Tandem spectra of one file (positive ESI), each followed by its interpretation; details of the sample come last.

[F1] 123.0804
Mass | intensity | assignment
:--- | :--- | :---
79.0181 | 999 | C5H3O+ (C3H8 lost)
88.0232 | 578 | 
56.9653 | 356 | 
123.0804 | 263 | C8H11O+ precursor
95.0856 | 170 | C7H11+ (CO lost)
81.0700 | 158 | C6H9+ (C2H2O lost)
79.0544 | 145 | C6H7+ (C2H4O lost)
70.0129 | 132 | 
105.0335 | 97 | 
67.0546 | 96 | C5H7+ (C3H4O lost)
95.0491 | 63 | C6H7O+ (C2H4 lost)
Annotation: Likely formula C8H10O ([M+H]+, ion C8H11O+). Confidence 0.97. tR 142 s.

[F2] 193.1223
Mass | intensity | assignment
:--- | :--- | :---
133.1011 | 999 | C10H13+ (C2H4O2 lost)
175.1118 | 310 | C12H15O+ (H2O lost)
105.0699 | 298 | C8H9+ (C4H8O2 lost)
147.1168 | 274 | C11H15+ (CH2O2 lost)
119.0855 | 257 | C9H11+ (C3H6O2 lost)
193.1222 | 250 | C12H17O2+ precursor
91.0542 | 233 | C7H7+
93.0699 | 184 | C7H9+
131.0855 | 165 | C10H11+ (C2H6O2 lost)
157.1013 | 145 | C12H13+ (2 H2O lost)
133.0649 | 106 | C9H9O+ (C3H8O lost)
135.0804 | 78 | C9H11O+ (C3H6O lost)
97.0648 | 78 | C6H9O+ (C6H8O lost)
151.0754 | 77 | C9H11O2+ (C3H6 lost)
79.0544 | 75 | C6H7+
129.0699 | 71 | C10H9+ (C2H8O2 lost)
109.0648 | 65 | C7H9O+ (C5H8O lost)
81.0701 | 65 | C6H9+
147.0804 | 64 | C10H11O+ (C2H6O lost)
151.0391 | 62 | 
105.0335 | 61 | C7H5O+ (C5H12O lost)
107.0856 | 56 | C8H11+ (C4H6O2 lost)
149.0963 | 55 | C10H13O+ (C2H4O lost)
146.0601 | 54 | 
67.0546 | 52 | C5H7+
71.0495 | 52 | C4H7O+
107.0491 | 51 | C7H7O+ (C5H10O lost)
151.1117 | 51 | C10H15O+ (C2H2O lost)
Annotation: Composition C12H17O2+; not identified further. Confidence 1.00. tR 150 s.

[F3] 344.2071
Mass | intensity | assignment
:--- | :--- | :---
344.2069 | 999 | C17H30NO6+ precursor
85.0285 | 998 | C4H5O2+
137.0961 | 689 | C9H13O+
119.0855 | 557 | C9H11+
165.0911 | 332 | C10H13O2+
201.1120 | 295 | C10H17O4+
60.0813 | 214 | C3H10N+
183.1016 | 149 | C10H15O3+
95.0855 | 116 | C7H11+
109.1012 | 104 | C8H13+
285.1329 | 92 | C14H21O6+ (C3H9N lost)
93.0699 | 79 | C7H9+
147.0804 | 79 | C10H11O+
144.1020 | 76 | C7H14NO2+
91.0543 | 70 | C7H7+
267.1226 | 70 | C14H19O5+ (C3H11NO lost)
123.0804 | 69 | C8H11O+
101.0234 | 61 | C4H5O3+
121.1012 | 47 | C9H13+
225.1124 | 46 | C12H17O4+
155.1067 | 39 | 
67.0546 | 33 | 
163.0754 | 30 | 
Annotation: Level 3: CAR 10:2;O2 | C17H29NO6 | [M+H]+. tR 142 s.

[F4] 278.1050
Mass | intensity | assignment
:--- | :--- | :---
118.0321 | 999 | C4H8NOS+
97.0649 | 882 | C6H9O+
146.0270 | 700 | C5H8NO2S+
172.0791 | 664 | C8H14NOS+
76.0218 | 650 | C2H6NS+
232.1002 | 331 | C10H18NO3S+ (CH2O2 lost)
69.0702 | 245 | C5H9+
55.0184 | 213 | C3H3O+
130.0499 | 204 | C5H8NO3+
196.0791 | 190 | C10H14NOS+ (CH6O4 lost)
219.0689 | 175 | C9H15O4S+ (C2H5NO lost)
190.0896 | 171 | C8H16NO2S+ (C3H4O3 lost)
84.0445 | 163 | C4H6NO+
214.0897 | 159 | C10H16NO2S+ (CH2O2 + H2O lost)
115.0754 | 149 | C6H11O2+
218.0848 | 103 | C9H16NO3S+ (C2H4O2 lost)
86.0965 | 92 | C5H12N+
120.0808 | 91 | C8H10N+
88.0394 | 82 | C3H6NO2+
236.0951 | 70 | C9H18NO4S+ (C2H2O lost)
87.0264 | 60 | C4H7S+
102.0550 | 59 | C4H8NO2+
130.0645 | 55 | C9H8N+
260.0946 | 47 | C11H18NO4S+ (H2O lost)
115.0579 | 43 | C6H11S+
81.0701 | 37 | 
73.0650 | 34 | 
122.0271 | 34 | 
Annotation: Likely formula C11H19NO5S ([M+H]+, ion C11H20NO5S+). Likely class: Carboxylic acids and derivatives. Confidence 1.00. tR 149 s.
Possible structures for C11H19NO5S [M+H]+ (probability): 0.12 6-(2-acetamido-2-carboxyethyl)sulfanylhexanoic acid, CC(=O)NC(CSCCCCCC(=O)O)C(=O)O | 0.12 CCCC(CC(=O)O)SCC(NC(C)=O)C(=O)O (in silico) | 0.76 other

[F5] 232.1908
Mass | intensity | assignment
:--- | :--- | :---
214.1802 | 999 | C12H24NO2+ (H2O lost)
196.1696 | 910 | C12H22NO+ (2 H2O lost)
232.1908 | 435 | C12H26NO3+ precursor
95.0856 | 154 | C7H11+
161.1326 | 135 | C12H17+ (H9NO3 lost)
81.0701 | 101 | C6H9+
179.1430 | 64 | C12H19O+ (2 H2O + NH3 lost)
69.0702 | 55 | C5H9+
107.0855 | 50 | C8H11+
135.1168 | 49 | C10H15+ (C2H11NO3 lost)
70.0653 | 47 | C4H8N+
215.1838 | 46 | 
83.0856 | 46 | C6H11+
119.0854 | 45 | C9H11+
133.1011 | 45 | C10H13+ (C2H13NO3 lost)
197.1730 | 43 | 
175.9834 | 43 | 
121.1012 | 42 | C9H13+
93.0699 | 41 | C7H9+
109.1012 | 37 | 
137.1323 | 37 | 
67.0545 | 33 | 
55.0547 | 32 | 
105.0699 | 31 | 
Annotation: Likely formula C12H25NO3 ([M+H]+, ion C12H26NO3+). Confidence 0.82. tR 142 s.

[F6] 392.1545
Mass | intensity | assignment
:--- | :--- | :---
163.0753 | 999 | C10H11O2+
181.0858 | 604 | C10H13O3+
199.0963 | 226 | C10H15O4+
135.0804 | 141 | C9H11O+
107.0855 | 92 | C8H11+
153.0909 | 64 | C9H13O2+
149.0233 | 50 | C8H5O3+
164.0787 | 45 | 
85.0285 | 35 | 
Annotation: Likely formula C16H22O10 ([M+NH4]+, ion C16H26NO10+). Confidence 0.99. tR 148 s.
Possible structures for C16H22O10 [M+NH4]+ (probability): 0.13 CC(=CC1C(C(=O)OC2OC(C(=O)O)C(O)C(O)C2O)C1(C)C)C(=O)O | 0.87 other

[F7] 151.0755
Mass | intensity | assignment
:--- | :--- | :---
123.0804 | 999 | C8H11O+ (CO lost)
95.0856 | 311 | C7H11+ (C2O2 lost)
151.0753 | 268 | C9H11O2+ precursor
105.0699 | 226 | C8H9+ (CH2O2 lost)
81.0700 | 188 | C6H9+ (C3H2O2 lost)
67.0546 | 150 | C5H7+ (C4H4O2 lost)
95.0491 | 103 | C6H7O+ (C3H4O lost)
93.0699 | 100 | C7H9+ (C2H2O2 lost)
107.0856 | 93 | C8H11+ (CO2 lost)
91.0542 | 88 | C7H7+ (C2H4O2 lost)
133.1011 | 75 | 
79.0544 | 71 | C6H7+ (C3H4O2 lost)
109.0648 | 69 | C7H9O+ (C2H2O lost)
133.0646 | 51 | C9H9O+ (H2O lost)
109.1012 | 50 | 
124.0837 | 48 | 
108.0206 | 32 | 
123.1165 | 31 | 
Annotation: Composition C9H11O2+; not identified further. Confidence 1.00. tR 147 s.

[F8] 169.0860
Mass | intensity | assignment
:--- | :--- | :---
123.0804 | 999 | C8H11O+ (CH2O2 lost)
95.0855 | 541 | C7H11+ (C2H2O3 lost)
151.0753 | 371 | C9H11O2+ (H2O lost)
125.0597 | 234 | C7H9O2+ (C2H4O lost)
151.0391 | 217 | 
81.0700 | 207 | C6H9+ (C3H4O3 lost)
169.0860 | 179 | C9H13O3+ precursor
100.0757 | 170 | 
105.0699 | 119 | C8H9+ (CH2O2 + H2O lost)
79.0544 | 105 | C6H7+ (C3H6O3 lost)
109.0648 | 99 | C7H9O+ (C2H4O2 lost)
67.0546 | 76 | C5H7+
123.1165 | 75 | 
97.0648 | 73 | C6H9O+ (C3H4O2 lost)
109.1011 | 61 | 
137.0598 | 48 | C8H9O2+ (CH4O lost)
95.0491 | 44 | C6H7O+ (C3H6O2 lost)
124.0837 | 39 | 
133.0647 | 37 | 
55.0183 | 37 | 
93.0699 | 36 | 
141.0910 | 35 | 
71.0495 | 35 | 
143.0703 | 33 | 
141.1274 | 32 | 
107.0854 | 31 | 
Annotation: Composition C9H13O3+; not identified further. Confidence 0.99. tR 143 s.

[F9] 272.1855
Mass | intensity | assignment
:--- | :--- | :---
85.0285 | 999 | C4H5O2+
272.1853 | 589 | C14H26NO4+ precursor
213.1122 | 237 | C11H17O4+ (C3H9N lost)
116.0706 | 107 | C5H10NO2+
83.0857 | 96 | C6H11+
60.0812 | 94 | C3H10N+
111.0804 | 49 | C7H11O+
Annotation: Lipid: CAR 7:1 (C14H25NO4, [M+H]+). The chain is known only by its carbons and double bonds. tR 140 s.

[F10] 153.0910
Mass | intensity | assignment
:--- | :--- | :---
93.0699 | 999 | C7H9+ (C2H4O2 lost)
125.0961 | 593 | C8H13O+ (CO lost)
107.0856 | 316 | C8H11+ (CH2O2 lost)
135.0804 | 267 | C9H11O+ (H2O lost)
79.0545 | 221 | C6H7+ (C3H6O2 lost)
85.0285 | 207 | C4H5O2+ (C5H8 lost)
91.0543 | 182 | C7H7+ (C2H6O2 lost)
55.0184 | 181 | C3H3O+ (C6H10O lost)
81.0701 | 162 | C6H9+ (C3H4O2 lost)
153.0910 | 149 | C9H13O2+ precursor
107.0492 | 107 | C7H7O+ (C2H6O lost)
69.0702 | 101 | C5H9+ (C4H4O2 lost)
111.0441 | 91 | C6H7O2+ (C3H6 lost)
55.0548 | 84 | C4H7+ (C5H6O2 lost)
135.0442 | 81 | 
97.1012 | 76 | C7H13+ (C2O2 lost)
109.0649 | 71 | C7H9O+ (C2H4O lost)
111.0805 | 70 | C7H11O+ (C2H2O lost)
67.0546 | 57 | C5H7+ (C4H6O2 lost)
95.0491 | 57 | C6H7O+ (C3H6O lost)
117.0700 | 52 | C9H9+ (2 H2O lost)
125.0598 | 49 | C7H9O2+ (C2H4 lost)
94.0733 | 46 | 
109.1011 | 40 | C8H13+ (CO2 lost)
95.0855 | 40 | 
97.0648 | 39 | 
56.9653 | 32 | 
83.0492 | 32 | 
Annotation: Composition C9H13O2+; not identified further. Confidence 1.00. tR 140 s.

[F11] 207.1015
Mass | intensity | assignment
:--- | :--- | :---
161.0960 | 999 | C11H13O+ (CH2O2 lost)
189.0907 | 920 | C12H13O2+ (H2O lost)
147.0804 | 899 | C10H11O+ (C2H4O2 lost)
107.0491 | 764 | C7H7O+
119.0855 | 688 | C9H11+ (C3H4O3 lost)
105.0699 | 598 | C8H9+
207.1006 | 549 | C12H15O3+ precursor
143.0855 | 514 | C11H11+ (CH2O2 + H2O lost)
91.0542 | 450 | C7H7+
121.0284 | 399 | C7H5O2+ (C5H10O lost)
188.0705 | 351 | 
160.0757 | 338 | 
118.0651 | 330 | 
171.0803 | 297 | C12H11O+ (2 H2O lost)
95.0491 | 292 | C6H7O+
129.0699 | 246 | C10H9+ (C2H6O3 lost)
146.0600 | 243 | 
123.0440 | 240 | C7H7O2+ (C5H8O lost)
130.0651 | 239 | 
67.0546 | 229 | C5H7+
79.0544 | 224 | C6H7+
117.0698 | 213 | C9H9+ (C3H6O3 lost)
133.1011 | 212 | C10H13+ (C2H2O3 lost)
145.0647 | 195 | C10H9O+ (C2H6O2 lost)
128.0619 | 139 | C10H8+•
83.0492 | 139 | C5H7O+
93.0699 | 138 | C7H9+
81.0700 | 135 | C6H9+
Annotation: Composition C12H15O3+; not identified further. Confidence 1.00. tR 148 s.

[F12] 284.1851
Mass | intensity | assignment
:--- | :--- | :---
85.0285 | 999 | C4H5O2+
284.1851 | 337 | C15H26NO4+ precursor
95.0855 | 138 | C7H11+
225.1121 | 114 | C12H17O4+ (C3H9N lost)
60.0812 | 95 | C3H10N+
123.0804 | 92 | C8H11O+
197.0806 | 32 | 
Annotation: CAR 8:2, C15H25NO4, [M+H]+; acylcarnitine by its class-specific fragments. tR 149 s.

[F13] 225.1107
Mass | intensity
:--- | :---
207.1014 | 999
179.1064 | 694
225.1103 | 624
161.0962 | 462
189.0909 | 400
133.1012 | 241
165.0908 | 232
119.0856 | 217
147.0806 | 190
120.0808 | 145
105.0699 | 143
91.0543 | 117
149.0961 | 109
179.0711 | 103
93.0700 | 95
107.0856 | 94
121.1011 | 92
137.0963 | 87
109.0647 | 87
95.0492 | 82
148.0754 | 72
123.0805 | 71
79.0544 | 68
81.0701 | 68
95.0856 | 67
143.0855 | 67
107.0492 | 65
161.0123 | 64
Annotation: Unknown. tR 139 s.

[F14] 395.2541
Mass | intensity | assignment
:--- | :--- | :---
100.0757 | 999 | C5H10NO+
169.1336 | 642 | C9H17N2O+
395.2542 | 417 | C21H35N2O5+ precursor
201.1249 | 60 | 
Annotation: The ion is best explained as C21H35N2O5+. tR 143 s.

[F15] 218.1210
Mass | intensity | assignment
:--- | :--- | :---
123.0804 | 999 | C8H11O+ (C2H9NOS lost)
81.0700 | 880 | C6H9+
95.0855 | 769 | C7H11+
141.0909 | 532 | C8H13O2+ (C2H7NS lost)
144.0655 | 205 | 
201.0943 | 202 | C10H17O2S+ (NH3 lost)
76.0395 | 153 | C2H6NO2+
99.0805 | 139 | C6H11O+
98.0601 | 100 | C5H8NO+
173.1175 | 84 | 
109.1012 | 72 | C8H13+
97.1012 | 70 | C7H13+
67.0546 | 62 | C5H7+
125.0961 | 57 | C8H13O+ (C2H7NOS lost)
79.0544 | 53 | C6H7+
55.0547 | 52 | C4H7+
97.0649 | 51 | C6H9O+
85.0285 | 48 | C4H5O2+
105.0699 | 46 | C8H9+
155.1065 | 40 | C9H15O2+ (CH5NS lost)
Annotation: Tentative composition C10H20NO2S+. Confidence 0.68. tR 149 s.

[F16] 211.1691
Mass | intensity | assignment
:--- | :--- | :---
133.1012 | 999 | C10H13+ (C3H10O2 lost)
175.1482 | 803 | C13H19+ (2 H2O lost)
119.0856 | 559 | 
95.0856 | 384 | C7H11+
135.1168 | 319 | C10H15+ (C3H8O2 lost)
193.1224 | 170 | 
105.0699 | 164 | C8H9+
81.0701 | 162 | C6H9+
135.0441 | 162 | 
147.1169 | 136 | C11H15+ (C2H8O2 lost)
93.0700 | 135 | C7H9+
175.1124 | 123 | 
107.0856 | 118 | C8H11+
151.0755 | 100 | 
123.1168 | 97 | C9H15+ (C4H8O2 lost)
109.1012 | 87 | C8H13+
111.0441 | 86 | C6H7O2+
193.1586 | 74 | C13H21O+ (H2O lost)
69.0702 | 72 | C5H9+
91.0542 | 66 | C7H7+
99.0805 | 66 | C6H11O+
136.0474 | 63 | 
67.0547 | 60 | C5H7+
131.0856 | 57 | C10H11+ (C3H12O2 lost)
71.0495 | 57 | C4H7O+
109.0648 | 56 | C7H9O+
123.0805 | 56 | C8H11O+ (C5H12O lost)
151.1119 | 54 | C10H15O+ (C3H8O lost)
Annotation: Likely formula C13H22O2 ([M+H]+, ion C13H23O2+). Confidence 0.93. tR 145 s.

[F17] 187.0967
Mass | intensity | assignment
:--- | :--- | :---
123.0804 | 999 | C8H11O+ (CH2O2 + H2O lost)
151.0754 | 659 | C9H11O2+ (2 H2O lost)
95.0856 | 385 | C7H11+ (C2H4O4 lost)
81.0701 | 263 | C6H9+
125.0597 | 229 | C7H9O2+ (C2H6O2 lost)
109.1012 | 158 | C8H13+ (CH2O4 lost)
141.0910 | 154 | C8H13O2+ (CH2O2 lost)
169.0861 | 132 | C9H13O3+ (H2O lost)
105.0699 | 96 | C8H9+ (CH6O4 lost)
67.0546 | 89 | C5H7+
127.1117 | 87 | 
79.0544 | 82 | C6H7+
83.0857 | 81 | C6H11+
141.1273 | 79 | 
187.0964 | 55 | C9H15O4+ precursor
133.1012 | 49 | 
97.0649 | 46 | C6H9O+ (C3H6O3 lost)
123.1166 | 43 | 
107.0855 | 42 | C8H11+ (CH4O4 lost)
71.0495 | 37 | 
151.1112 | 33 | 
133.0647 | 31 | 
124.0838 | 30 | 
Annotation: Likely formula C9H14O4 ([M+H]+, ion C9H15O4+). Confidence 0.80. tR 144 s.

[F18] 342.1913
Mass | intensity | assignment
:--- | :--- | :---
342.1913 | 999 | C17H28NO6+ precursor
85.0285 | 860 | C4H5O2+
135.0804 | 559 | C9H11O+
163.0754 | 464 | C10H11O2+
117.0698 | 267 | C9H9+
60.0813 | 266 | C3H10N+
93.0699 | 216 | C7H9+
181.0858 | 129 | C10H13O3+
277.1405 | 112 | 
121.0648 | 97 | C8H9O+
144.1019 | 89 | C7H14NO2+
59.0734 | 85 | 
107.0855 | 84 | C8H11+
91.0542 | 82 | C7H7+
265.1069 | 75 | C14H17O5+ (C3H11NO lost)
58.0656 | 62 | C3H8N+
157.0496 | 51 | C7H9O4+
119.0855 | 40 | C9H11+
79.0544 | 37 | C6H7+
278.1440 | 35 | 
167.1179 | 30 | 
107.0491 | 30 | 
Annotation: Fragments are those of a acylcarnitine. Mass fits CAR 10:3;O2, C17H27NO6, as [M+H]+. The places of the oxygens and of any double bond are not determined. tR 140 s.

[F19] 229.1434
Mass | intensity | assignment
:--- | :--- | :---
147.1168 | 999 | C11H15+ (CH6O4 lost)
229.1424 | 704 | C12H21O4+ precursor
133.1011 | 573 | C10H13+ (C2H8O4 lost)
165.1275 | 413 | C11H17O+ (CH2O2 + H2O lost)
175.1118 | 389 | C12H15O+ (3 H2O lost)
81.0700 | 333 | C6H9+
193.1226 | 301 | C12H17O2+ (2 H2O lost)
105.0699 | 271 | C8H9+
119.0855 | 266 | C9H11+
91.0543 | 250 | C7H7+
157.1013 | 234 | C12H13+ (H8O4 lost)
93.0699 | 212 | C7H9+
123.1168 | 191 | C9H15+
121.1012 | 158 | C9H13+
151.1117 | 156 | 
107.0855 | 152 | C8H11+
97.0648 | 148 | C6H9O+
67.0546 | 141 | C5H7+
71.0494 | 141 | C4H7O+
113.0597 | 140 | C6H9O2+
95.0492 | 131 | C6H7O+
95.0856 | 126 | C7H11+
131.0854 | 119 | 
109.0648 | 103 | C7H9O+
135.0803 | 98 | 
79.0545 | 97 | C6H7+
169.1223 | 96 | 
211.1324 | 95 | 
Annotation: [M+H]+ of C12H20O4. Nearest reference: FA 12:2;O2; the fit is partial. The places of the oxygens and of any double bond are not determined. (fatty acid). tR 149 s.

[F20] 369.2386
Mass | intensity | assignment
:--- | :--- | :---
100.0757 | 999 | C5H10NO+
169.1336 | 586 | C9H17N2O+
369.2385 | 412 | C19H33N2O5+ precursor
176.0706 | 61 | C10H10NO2+
130.0651 | 37 | 
Annotation: Tentative composition C19H33N2O5+. Confidence 0.90. tR 142 s.

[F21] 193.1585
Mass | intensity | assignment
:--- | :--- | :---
133.1012 | 999 | C10H13+ (C3H8O lost)
119.0855 | 358 | C9H11+ (C4H10O lost)
175.1481 | 301 | C13H19+ (H2O lost)
105.0699 | 246 | C8H9+ (C5H12O lost)
147.1168 | 221 | C11H15+ (C2H6O lost)
175.1119 | 207 | 
135.1168 | 179 | C10H15+ (C3H6O lost)
93.0699 | 168 | C7H9+
91.0543 | 152 | C7H7+
133.0284 | 147 | 
95.0856 | 115 | C7H11+ (C6H10O lost)
193.1584 | 101 | C13H21O+ precursor
131.0855 | 99 | C10H11+ (C3H10O lost)
133.0649 | 95 | 
81.0700 | 88 | C6H9+
107.0856 | 86 | C8H11+ (C5H10O lost)
157.1011 | 67 | 
105.0336 | 64 | 
147.0806 | 62 | 
134.1045 | 52 | 
178.0260 | 50 | 
71.0494 | 46 | C4H7O+
119.0493 | 46 | 
79.0544 | 46 | C6H7+
109.1012 | 41 | C8H13+ (C5H8O lost)
55.0547 | 40 | C4H7+
137.0601 | 39 | 
69.0702 | 38 | 
Annotation: Composition C13H21O+; not identified further. Confidence 1.00. tR 145 s.

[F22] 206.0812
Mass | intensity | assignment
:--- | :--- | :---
160.0758 | 999 | C10H10NO+ (CH2O2 lost)
188.0705 | 897 | C11H10NO2+ (H2O lost)
81.0700 | 853 | 
95.0855 | 837 | 
118.0651 | 815 | C8H8N+ (C3H4O3 lost)
146.0600 | 645 | C9H8NO+ (C2H4O2 lost)
130.0651 | 577 | C9H8N+ (C2H4O3 lost)
123.0804 | 539 | 
206.0810 | 496 | C11H12NO3+ precursor
170.0601 | 339 | C11H8NO+ (2 H2O lost)
131.0491 | 187 | 
161.0701 | 179 | 
132.0807 | 178 | C9H10N+ (C2H2O3 lost)
144.0807 | 162 | C10H10N+ (CH2O3 lost)
141.1273 | 123 | 
99.0804 | 117 | 
147.0804 | 110 | 
82.0733 | 101 | 
141.0910 | 97 | 
67.0546 | 94 | 
96.0888 | 93 | 
124.0838 | 86 | 
109.1012 | 85 | 
105.0699 | 79 | 
133.1012 | 72 | 
161.0956 | 70 | 
79.0544 | 64 | 
189.0915 | 61 | 
Annotation: Level 3: C11H11NO3 | [M+H]+ | Indolelactic acid or isomer | O=C(O)C(O)Cc1c[nH]c2ccccc12. tR 144 s.

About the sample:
Source: Homo sapiens
MS platform: Q Exactive
Preparation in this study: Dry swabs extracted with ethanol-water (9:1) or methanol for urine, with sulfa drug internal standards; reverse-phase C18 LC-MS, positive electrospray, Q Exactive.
Extract: methanol
Method: C18 positive ESI, Q Exactive
Material: urine
Clinical group: healthy
Data set: Amerindians UrbanizationGradient
